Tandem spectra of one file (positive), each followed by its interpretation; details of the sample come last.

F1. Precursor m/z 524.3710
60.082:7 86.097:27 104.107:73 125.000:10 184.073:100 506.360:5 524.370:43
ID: Fragments are those of a lysophosphatidylcholine. Mass fits LPC 18:0, C26H54NO7P, as [M+H]+. The spectrum gives chain length, not branching or attachment site. Elutes at 5.6 min.
Annotated peaks: 524.370 precursor; 506.360 C26H53NO6P+ (loss of H2O); 184.073 C5H15NO4P+; 125.000 C2H6O4P+; 104.107 C5H14NO+; 86.097 C5H12N+; 60.082 C3H10N+

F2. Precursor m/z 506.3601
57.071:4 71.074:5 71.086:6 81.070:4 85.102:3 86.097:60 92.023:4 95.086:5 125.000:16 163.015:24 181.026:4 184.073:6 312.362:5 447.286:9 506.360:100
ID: The ion is C26H53NO6P+. Likely class: Glycerophospholipids. Elutes at 5.4 min.
Annotated peaks: 506.360 precursor; 312.362 C21H46N+; 184.073 C5H15NO4P+; 181.026 C5H10O5P+; 163.015 C5H8O4P+; 125.000 C2H6O4P+; 95.086 C7H11+; 86.097 C5H12N+; 85.102 C6H13+; 81.070 C6H9+; 71.086 C5H11+; 57.071 C4H9+

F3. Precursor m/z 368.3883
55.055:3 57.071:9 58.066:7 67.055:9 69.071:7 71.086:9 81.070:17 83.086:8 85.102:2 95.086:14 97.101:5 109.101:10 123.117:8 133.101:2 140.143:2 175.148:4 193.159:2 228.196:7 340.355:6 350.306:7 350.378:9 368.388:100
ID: Ion C24H50NO+, likely [M+H]+ of C24H49NO; structure open. Elutes at 5.4 min.
Annotated peaks: 368.388 precursor; 350.378 C24H48N+ (loss of H2O); 140.143 C9H18N+; 123.117 C9H15+; 109.101 C8H13+; 97.101 C7H13+; 95.086 C7H11+; 85.102 C6H13+; 83.086 C6H11+; 81.070 C6H9+; 71.086 C5H11+; 69.071 C5H9+; 67.055 C5H7+; 58.066 C3H8N+; 57.071 C4H9+; 55.055 C4H7+

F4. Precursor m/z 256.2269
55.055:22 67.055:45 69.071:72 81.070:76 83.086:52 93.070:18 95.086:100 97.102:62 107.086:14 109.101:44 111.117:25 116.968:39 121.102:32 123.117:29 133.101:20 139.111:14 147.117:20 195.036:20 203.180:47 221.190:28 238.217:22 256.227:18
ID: The ion is C15H30NO2+. Elutes at 5.6 min.
Annotated peaks: 256.227 precursor; 238.217 C15H28NO+ (loss of H2O); 221.190 C15H25O+ (loss of H2O + NH3); 203.180 C15H23+ (loss of 2 H2O + NH3); 139.111 C9H15O+; 133.101 C10H13+; 123.117 C9H15+; 121.102 C9H13+; 111.117 C8H15+; 109.101 C8H13+; 107.086 C8H11+; 97.102 C7H13+; 95.086 C7H11+; 93.070 C7H9+; 83.086 C6H11+; 81.070 C6H9+; 69.071 C5H9+; 67.055 C5H7+; 55.055 C4H7+

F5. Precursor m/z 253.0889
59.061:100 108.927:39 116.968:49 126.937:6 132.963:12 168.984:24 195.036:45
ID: Unknown. Elutes at 5.6 min.

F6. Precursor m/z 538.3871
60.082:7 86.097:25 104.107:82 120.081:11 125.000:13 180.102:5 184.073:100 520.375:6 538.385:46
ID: Lipid: LPC 19:0 (C27H56NO7P, [M+H]+). Branching and the place of the chain on the backbone are not determined. Elutes at 5.6 min.
Annotated peaks: 538.385 precursor; 520.375 C27H55NO6P+ (loss of H2O); 184.073 C5H15NO4P+; 180.102 C10H14NO2+; 125.000 C2H6O4P+; 120.081 C8H10N+; 104.107 C5H14NO+; 86.097 C5H12N+; 60.082 C3H10N+

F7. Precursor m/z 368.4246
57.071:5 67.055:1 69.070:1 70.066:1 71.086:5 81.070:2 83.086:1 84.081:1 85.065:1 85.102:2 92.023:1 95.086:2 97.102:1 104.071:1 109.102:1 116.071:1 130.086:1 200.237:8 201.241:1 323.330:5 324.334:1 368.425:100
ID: Ion C25H54N+, likely [M+H]+ of C25H53N; structure open. Likely class: Organonitrogen compounds. Elutes at 5.8 min.
Annotated peaks: 368.425 precursor; 200.237 C13H30N+; 97.102 C7H13+; 85.102 C6H13+; 83.086 C6H11+; 71.086 C5H11+; 69.070 C5H9+; 57.071 C4H9+
Ranked candidates for C25H53N [M+H]+: N-dodecyl-N-methyldodecan-1-amine, CCCCCCCCCCCCN(C)CCCCCCCCCCCC (0.41); pentacosan-1-amine, CCCCCCCCCCCCCCCCCCCCCCCCCN (0.04); other (0.55)

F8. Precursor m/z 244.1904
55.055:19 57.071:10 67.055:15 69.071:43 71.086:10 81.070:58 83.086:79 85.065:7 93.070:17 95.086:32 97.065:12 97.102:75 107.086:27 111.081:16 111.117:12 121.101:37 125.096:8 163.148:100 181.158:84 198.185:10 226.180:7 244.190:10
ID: Ion C13H26NO3+, likely [M+H]+ of C13H25NO3; structure open. Likely class: Fatty Acyls. Elutes at 5.7 min.
Annotated peaks: 244.190 precursor; 198.185 C12H24NO+ (loss of CH2O2); 181.158 C12H21O+ (loss of CH5NO2); 163.148 C12H19+ (loss of CH7NO3); 125.096 C8H13O+; 121.101 C9H13+; 111.117 C8H15+; 111.081 C7H11O+; 107.086 C8H11+; 97.102 C7H13+; 97.065 C6H9O+; 95.086 C7H11+; 93.070 C7H9+; 85.065 C5H9O+; 83.086 C6H11+; 81.070 C6H9+; 71.086 C5H11+; 69.071 C5H9+; 67.055 C5H7+; 57.071 C4H9+; 55.055 C4H7+
Ranked candidates for C13H25NO3 [M+H]+: 13-amino-13-oxotridecanoic acid, NC(=O)CCCCCCCCCCCC(=O)O (in silico) (0.13); other (0.87)

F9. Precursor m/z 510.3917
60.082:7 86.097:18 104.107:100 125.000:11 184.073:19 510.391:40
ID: LPC O-18:0, C26H56NO6P, [M+H]+ (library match). (ether lysophosphatidylcholine). Elutes at 5.7 min.
Annotated peaks: 510.391 precursor; 184.073 C5H15NO4P+; 125.000 C2H6O4P+; 104.107 C5H14NO+; 86.097 C5H12N+; 60.082 C3H10N+

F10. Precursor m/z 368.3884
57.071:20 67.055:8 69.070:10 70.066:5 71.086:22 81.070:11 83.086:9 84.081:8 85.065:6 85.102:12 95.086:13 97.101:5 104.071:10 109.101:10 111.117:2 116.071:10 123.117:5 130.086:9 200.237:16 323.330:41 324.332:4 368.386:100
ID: The ion is C24H50NO+. Elutes at 5.8 min.
Annotated peaks: 368.386 precursor; 323.330 C22H43O+ (loss of C2H7N); 200.237 C13H30N+; 123.117 C9H15+; 111.117 C8H15+; 109.101 C8H13+; 97.101 C7H13+; 95.086 C7H11+; 85.102 C6H13+; 85.065 C5H9O+; 84.081 C5H10N+; 83.086 C6H11+; 81.070 C6H9+; 71.086 C5H11+; 70.066 C4H8N+; 69.070 C5H9+; 67.055 C5H7+; 57.071 C4H9+

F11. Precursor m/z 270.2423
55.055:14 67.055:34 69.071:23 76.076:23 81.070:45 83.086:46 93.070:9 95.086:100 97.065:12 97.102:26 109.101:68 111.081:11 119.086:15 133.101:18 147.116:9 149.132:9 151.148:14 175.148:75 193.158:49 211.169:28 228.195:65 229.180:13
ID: The ion is C16H32NO2+. Elutes at 5.7 min.
Annotated peaks: 228.195 C13H26NO2+ (loss of C3H6); 211.169 C13H23O2+ (loss of C3H9N); 193.158 C13H21O+ (loss of C3H11NO); 175.148 C13H19+ (loss of C3H13NO2); 151.148 C11H19+; 147.116 C11H15+; 133.101 C10H13+; 119.086 C9H11+; 111.081 C7H11O+; 109.101 C8H13+; 97.102 C7H13+; 97.065 C6H9O+; 95.086 C7H11+; 93.070 C7H9+; 83.086 C6H11+; 81.070 C6H9+; 76.076 C3H10NO+; 69.071 C5H9+; 67.055 C5H7+; 55.055 C4H7+

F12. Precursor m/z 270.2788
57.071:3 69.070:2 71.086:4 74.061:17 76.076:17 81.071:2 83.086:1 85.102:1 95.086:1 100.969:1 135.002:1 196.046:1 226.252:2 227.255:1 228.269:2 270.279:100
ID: The ion is C17H36NO+. Elutes at 5.6 min.
Annotated peaks: 270.279 precursor; 228.269 C15H34N+ (loss of C2H2O); 95.086 C7H11+; 85.102 C6H13+; 83.086 C6H11+; 81.071 C6H9+; 76.076 C3H10NO+; 74.061 C3H8NO+; 71.086 C5H11+; 69.070 C5H9+; 57.071 C4H9+

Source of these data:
Organism: Homo sapiens
MS platform: Q-Exactive MS
Study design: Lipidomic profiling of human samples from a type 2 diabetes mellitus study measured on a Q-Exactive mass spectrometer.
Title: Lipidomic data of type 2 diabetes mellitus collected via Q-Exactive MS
